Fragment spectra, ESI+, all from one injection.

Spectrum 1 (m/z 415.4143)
67.057 34
69.073 52
81.070 77 C6H9+
83.086 64
95.086 106 C7H11+
97.102 89
109.100 72 C8H13+
111.117 67 C8H15+
123.117 81 C9H15+
125.131 59
137.131 70 C10H17+
139.147 39
151.148 37
179.177 31
263.272 31
338.305 70
361.383 466 C26H49+ (loss of 3 H2O)
379.393 846 C26H51O+ (loss of 2 H2O)
397.403 999 C26H53O2+ (loss of H2O)
415.413 395 C26H55O3+ (precursor)
What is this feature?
C26H55O3+; most likely C26H54O3 as [M+H]+. No structure assigned. Confidence 0.97. It comes off at 4.1 min.
Chance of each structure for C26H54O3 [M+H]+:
hexacosane-1,2,3-triol, CCCCCCCCCCCCCCCCCCCCCCCC(O)C(O)CO 9%
hexacosane-1,3,25-triol, CC(O)CCCCCCCCCCCCCCCCCCCCCC(O)CCO 8%
OCCCCCCCCCCCCCCCCCCCCCCCCC(O)CO (in silico) 5%
not listed 78%

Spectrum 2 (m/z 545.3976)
149.073 64 C5H13N2OS+
338.305 199 C21H40NO2+
415.336 999 C23H47N2O2S+ (loss of C6H10O3)
527.384 565 C29H55N2O4S+ (loss of H2O)
545.395 556 C29H57N2O5S+ (precursor)
Which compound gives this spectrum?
C29H57N2O5S+; most likely C29H56N2O5S as [M+H]+. No structure assigned. Confidence 0.94. It comes off at 4.1 min.
Chance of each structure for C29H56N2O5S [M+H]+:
CCCCCCCCCCCCCCCCCC(=O)SCCNC(=O)CCNC(=O)C(O)C(C)(C)CO (in silico) 17%
not listed 83%

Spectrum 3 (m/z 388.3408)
101.060 64 C5H9O2+
111.043 137 C6H7O2+
129.055 496 C6H9O3+
147.064 129 C6H11O4+
241.177 119
259.189 210 C14H27O4+ (loss of C8H19N)
371.223 44
371.315 999 C22H43O4+ (loss of NH3)
388.343 95 C22H46NO4+ (precursor)
Best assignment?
Composition C22H46NO4+; not identified further. Confidence 1.00. It comes off at 4.1 min.

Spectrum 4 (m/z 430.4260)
359.366 73 C26H47+ (loss of H9NO3)
365.380 30
377.376 125 C26H49O+ (loss of 2 H2O + NH3)
395.389 999 C26H51O2+ (loss of H2O + NH3)
413.398 539 C26H53O3+ (loss of NH3)
430.426 92 C26H56NO3+ (precursor)
What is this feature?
Composition C26H56NO3+; not identified further. Confidence 1.00. It comes off at 4.1 min.

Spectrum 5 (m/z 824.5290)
547.471 999 C35H63O4+
807.503 176 C41H76O13P+ (loss of NH3)
824.529 176 C41H79NO13P+ (precursor)
Best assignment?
C41H79NO13P+; most likely C41H75O13P as [M+NH4]+. No structure assigned. Confidence 1.00. It comes off at 4.5 min.

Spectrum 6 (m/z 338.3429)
55.056 44
57.072 51
69.071 76
71.086 33 C5H11+
81.070 42 C6H9+
83.086 82 C6H11+
93.070 24 C7H9+
95.086 51 C7H11+
97.101 75 C7H13+
100.076 29 C5H10NO+
107.086 26 C8H11+
109.100 40 C8H13+
111.080 29 C7H11O+
111.116 42 C8H15+
114.091 36 C6H12NO+
121.101 62 C9H13+
123.116 32 C9H15+
125.096 30 C8H13O+
128.106 34 C7H14NO+
135.116 86 C10H15+
139.111 27 C9H15O+ (loss of C13H29N)
142.122 26 C8H16NO+ (loss of C14H28)
149.132 65 C11H17+ (loss of C11H27NO)
163.147 46 C12H19+ (loss of C10H25NO)
177.163 28 C13H21+ (loss of C9H23NO)
191.178 24
198.184 24
212.200 28 C13H26NO+ (loss of C9H18)
226.215 29 C14H28NO+ (loss of C8H16)
240.231 30 C15H30NO+ (loss of C7H14)
254.246 33 C16H32NO+ (loss of C6H12)
268.263 34
282.278 30
303.304 279 C22H39+ (loss of H2O + NH3)
321.315 440 C22H41O+ (loss of NH3)
338.341 999 C22H44NO+ (precursor)
What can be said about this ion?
FA 22:1 amide, C22H43NO, [M+H]+ (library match). It comes off at 4.5 min.

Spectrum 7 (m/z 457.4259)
83.086 35
97.101 46 C7H13+
361.381 87 C26H49+ (loss of C2H8O4)
379.391 62 C26H51O+ (loss of C2H6O3)
397.292 45
421.403 701 C28H53O2+ (loss of 2 H2O)
439.414 999 C28H55O3+ (loss of H2O)
457.426 151 C28H57O4+ (precursor)
Which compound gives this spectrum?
Composition C28H57O4+; not identified further. Confidence 1.00. It comes off at 4.5 min.

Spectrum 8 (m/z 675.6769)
303.304 57 C22H39+
321.314 119 C22H41O+
338.341 999 C22H44NO+
675.675 340 C44H87N2O2+ (precursor)
Best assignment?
Composition C44H87N2O2+; not identified further. Confidence 0.98. It comes off at 4.5 min.

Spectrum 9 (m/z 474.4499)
97.101 37
361.382 76 C26H49+ (loss of C2H11NO4)
379.393 48 C26H51O+ (loss of C2H9NO3)
421.404 560 C28H53O2+ (loss of 2 H2O + NH3)
439.415 999 C28H55O3+ (loss of H2O + NH3)
457.426 298 C28H57O4+ (loss of NH3)
474.451 51 C28H60NO4+ (precursor)
Annotation?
C28H60NO4+; most likely C28H56O4 as [M+NH4]+. No structure assigned. Likely class: Fatty Acyls. Confidence 0.99. It comes off at 4.6 min.

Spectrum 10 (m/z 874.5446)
311.257 52 C19H35O3+
597.487 999
857.516 189 C45H78O13P+ (loss of NH3)
874.544 215 C45H81NO13P+ (precursor)
What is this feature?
C45H81NO13P+; most likely C45H77O13P as [M+NH4]+. No structure assigned. Confidence 0.97. It comes off at 4.7 min.

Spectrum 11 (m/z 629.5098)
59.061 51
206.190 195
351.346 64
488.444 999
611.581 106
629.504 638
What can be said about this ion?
Unassigned. It comes off at 4.7 min.

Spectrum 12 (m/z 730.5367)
184.073 141 C5H15NO4P+
339.287 6
547.465 24
589.482 131 C37H65O5+ (loss of C3H12NO3P)
589.542 8
589.570 12
672.544 6
695.531 7
713.499 6
728.259 6
730.531 999 C40H77NO8P+ (precursor)
Annotation?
Lipid: PC 32:2 (C40H76NO8P, [M+H]+). Only the total of carbons and double bonds is known. It comes off at 4.8 min.

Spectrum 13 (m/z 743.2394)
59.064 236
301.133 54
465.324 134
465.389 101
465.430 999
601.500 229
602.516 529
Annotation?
Unassigned. It comes off at 4.8 min.

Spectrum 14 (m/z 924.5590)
361.273 59 C23H37O3+
647.502 999
907.531 205 C49H80O13P+ (loss of NH3)
924.557 288 C49H83NO13P+ (precursor)
Identity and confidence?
Level 3: PI 40:8 | C49H79O13P | [M+NH4]+. It comes off at 4.8 min.

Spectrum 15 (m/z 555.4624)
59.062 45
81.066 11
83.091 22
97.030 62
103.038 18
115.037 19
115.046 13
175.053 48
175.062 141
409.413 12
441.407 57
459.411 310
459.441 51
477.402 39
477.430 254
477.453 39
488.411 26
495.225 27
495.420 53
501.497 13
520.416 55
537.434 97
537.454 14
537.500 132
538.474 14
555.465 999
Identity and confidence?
No annotation. It comes off at 4.8 min.

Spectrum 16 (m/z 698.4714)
146.982 24 C2H5NaO4P+
493.427 38
515.402 122
639.398 151 C33H61NaO8P+ (loss of C3H9N)
698.473 999 C36H70NNaO8P+ (precursor)
Identity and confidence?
C36H70NNaO8P+; most likely C36H70NO8P as [M+Na]+. No structure assigned. Likely class: Glycerophospholipids. Confidence 0.96. It comes off at 4.8 min.

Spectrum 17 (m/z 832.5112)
361.273 126 C23H37O3+
647.501 999
832.511 534 C46H75NO10P+ (precursor)
What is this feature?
Level 3: PS 40:8 | C46H74NO10P | [M+H]+. It comes off at 4.8 min.

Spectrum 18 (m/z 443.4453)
57.072 33
67.056 35
69.072 47
81.071 63 C6H9+
83.087 78
95.086 108 C7H11+
97.102 104 C7H13+
109.100 85 C8H13+
111.116 76 C8H15+
123.115 71
125.132 51 C9H17+
137.133 60 C10H17+
139.147 38
151.145 41
153.163 31
389.415 481 C28H53+ (loss of 3 H2O)
407.425 999 C28H55O+ (loss of 2 H2O)
408.429 30
425.435 947 C28H57O2+ (loss of H2O)
426.437 56
443.447 365 C28H59O3+ (precursor)
Identity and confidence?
C28H59O3+; most likely C28H58O3 as [M+H]+. No structure assigned. Confidence 0.98. It comes off at 4.9 min.
Chance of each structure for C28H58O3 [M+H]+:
octacosane-1,3,27-triol, CC(O)CCCCCCCCCCCCCCCCCCCCCCCC(O)CCO 8%
octacosane-1,10,28-triol, OCCCCCCCCCCCCCCCCCCC(O)CCCCCCCCCO 7%
not listed 85%

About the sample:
Source: Aedes albopictus
Sample: treatment: short day photoperiod (8h light:16h dark), diapause; method: QTOF positive mode; time: 11 days post-oviposition; material: eggs
Title: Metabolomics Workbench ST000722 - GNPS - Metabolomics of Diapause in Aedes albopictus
Keywords: Metabolomics Workbench, ST000722, MS analysis
MassIVE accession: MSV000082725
